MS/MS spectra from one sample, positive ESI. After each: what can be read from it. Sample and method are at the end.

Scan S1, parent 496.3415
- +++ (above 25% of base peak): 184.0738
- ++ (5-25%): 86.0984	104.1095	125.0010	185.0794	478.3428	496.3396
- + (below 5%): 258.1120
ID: Peaks explained: 184.0738 C5H15NO4P+, 125.0010 C2H6O4P+. Ion formula C24H51NO7P+; adduct and structure open. Estimated probability 0.99. Observed at 6.7 min.

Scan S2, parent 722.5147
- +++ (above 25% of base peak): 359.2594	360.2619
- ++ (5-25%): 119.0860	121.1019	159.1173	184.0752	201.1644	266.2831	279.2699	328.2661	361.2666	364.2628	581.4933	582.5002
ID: Ion formula C41H73NO7P+; adduct and structure open. Class: Glycerophospholipids. Estimated probability 1.00. Observed at 8.9 min.

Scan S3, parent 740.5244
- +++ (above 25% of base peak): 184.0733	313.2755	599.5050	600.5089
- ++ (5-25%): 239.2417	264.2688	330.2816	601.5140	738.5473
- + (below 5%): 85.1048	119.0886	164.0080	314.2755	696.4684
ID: Fragments: 599.5050 C39H67O4+, 330.2816 C22H36NO+, 313.2755 C19H37O3+, 264.2688 C18H34N+, 184.0733 C5H15NO4P+. Ion formula C41H75NO8P+; adduct and structure open. Estimated probability 1.00. Observed at 9.1 min.

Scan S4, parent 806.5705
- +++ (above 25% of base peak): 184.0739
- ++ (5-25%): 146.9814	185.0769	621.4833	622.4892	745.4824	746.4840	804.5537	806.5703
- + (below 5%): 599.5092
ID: Ion C46H81NO8P+, likely [M+H]+ of C46H80NO8P; structure open. Class: Glycerophospholipids. Estimated probability 0.94. Observed at 9.1 min.

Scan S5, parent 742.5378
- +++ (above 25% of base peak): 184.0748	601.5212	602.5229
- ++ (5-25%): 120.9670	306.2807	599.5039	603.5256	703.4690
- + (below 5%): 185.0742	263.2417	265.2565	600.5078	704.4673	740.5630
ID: Ion formula C41H77NO8P+; adduct and structure open. Estimated probability 0.99. Observed at 9.2 min.

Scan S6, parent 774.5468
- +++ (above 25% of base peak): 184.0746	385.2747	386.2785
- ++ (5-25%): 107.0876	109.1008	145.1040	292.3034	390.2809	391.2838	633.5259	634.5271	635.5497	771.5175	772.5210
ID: Ion formula C45H77NO7P+; adduct and structure open. Class: Glycerophospholipids. Estimated probability 1.00. Observed at 9.2 min.

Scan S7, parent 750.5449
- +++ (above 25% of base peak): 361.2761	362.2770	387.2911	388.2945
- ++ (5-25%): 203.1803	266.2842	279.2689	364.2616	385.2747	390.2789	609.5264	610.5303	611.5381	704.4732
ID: Main product ions: 387.2911 C25H39O3+, 361.2761 C23H37O3+. Ion C43H77NO7P+, likely [M+H]+ of C43H76NO7P; structure open. Estimated probability 0.97. Observed at 9.2 min.

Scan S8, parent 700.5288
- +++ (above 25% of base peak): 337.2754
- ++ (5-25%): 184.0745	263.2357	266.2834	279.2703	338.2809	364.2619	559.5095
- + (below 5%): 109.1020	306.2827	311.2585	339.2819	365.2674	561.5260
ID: Ion formula C39H75NO7P+; adduct and structure open. Estimated probability 1.00. Observed at 9.3 min.

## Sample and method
Source: Homo sapiens
Acquired on: impact
Run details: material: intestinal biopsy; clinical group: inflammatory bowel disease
